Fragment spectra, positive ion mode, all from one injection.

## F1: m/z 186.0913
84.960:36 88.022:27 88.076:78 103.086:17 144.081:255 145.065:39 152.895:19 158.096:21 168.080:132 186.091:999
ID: Ion C12H12NO+, likely [M+H]+ of C12H11NO; structure open. Confidence 0.88. It comes off at 3.3 min.
Possible structures for C12H11NO [M+H]+ (probability): N-acetyl-2-naphthylamine, CC(=O)Nc1ccc2ccccc2c1, p=0.06; N-naphthalen-1-ylacetamide, CC(=O)Nc1cccc2ccccc12, p=0.05; none of these, p=0.89
Peak formulas, by exact mass: 144.081: C10H10N+; 145.065: C10H9O+; 158.096: C11H12N+; 168.080: C12H10N+; 186.091: precursor

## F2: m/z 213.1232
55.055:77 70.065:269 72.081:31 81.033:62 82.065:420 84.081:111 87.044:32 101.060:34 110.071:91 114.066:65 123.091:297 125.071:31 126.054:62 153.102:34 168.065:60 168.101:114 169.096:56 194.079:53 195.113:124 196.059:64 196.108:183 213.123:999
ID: Best ion formula, uncertain: C10H17N2O3+. Confidence 0.78. It comes off at 0.3 min.
Peak formulas, by exact mass: 55.055: C4H7+; 70.065: C4H8N+; 72.081: C4H10N+; 81.033: C5H5O+; 82.065: C5H8N+; 84.081: C5H10N+; 87.044: C4H7O2+; 101.060: C5H9O2+; 123.091: C7H11N2+; 125.071: C6H9N2O+; 126.054: C6H8NO2+; 153.102: C8H13N2O+; 168.065: C8H10NO3+; 168.101: C9H14NO2+; 195.113: C10H15N2O2+; 213.123: precursor

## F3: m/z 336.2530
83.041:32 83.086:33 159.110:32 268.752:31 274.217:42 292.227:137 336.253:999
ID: Ion formula C20H34NO3+; adduct and structure open. Confidence 0.98. It comes off at 3.9 min.
Peak formulas, by exact mass: 83.086: C6H11+; 274.217: C18H28NO+; 292.227: C18H30NO2+; 336.253: precursor

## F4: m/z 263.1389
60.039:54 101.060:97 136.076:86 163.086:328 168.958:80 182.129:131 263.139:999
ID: Ion formula C14H19N2O3+; adduct and structure open. Confidence 0.97. It comes off at 0.6 min.
Peak formulas, by exact mass: 101.060: C5H9O2+; 136.076: C8H10NO+; 163.086: C9H11N2O+; 263.139: precursor

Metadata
Species: Rattus
Acquired on: Q Exactive
Study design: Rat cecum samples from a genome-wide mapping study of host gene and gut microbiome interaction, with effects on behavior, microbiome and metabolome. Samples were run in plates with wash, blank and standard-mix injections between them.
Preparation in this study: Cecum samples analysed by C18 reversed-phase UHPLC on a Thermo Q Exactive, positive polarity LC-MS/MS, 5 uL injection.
Material: cecum
Method: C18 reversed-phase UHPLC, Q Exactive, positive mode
Data set: SEED - Rat Cecum
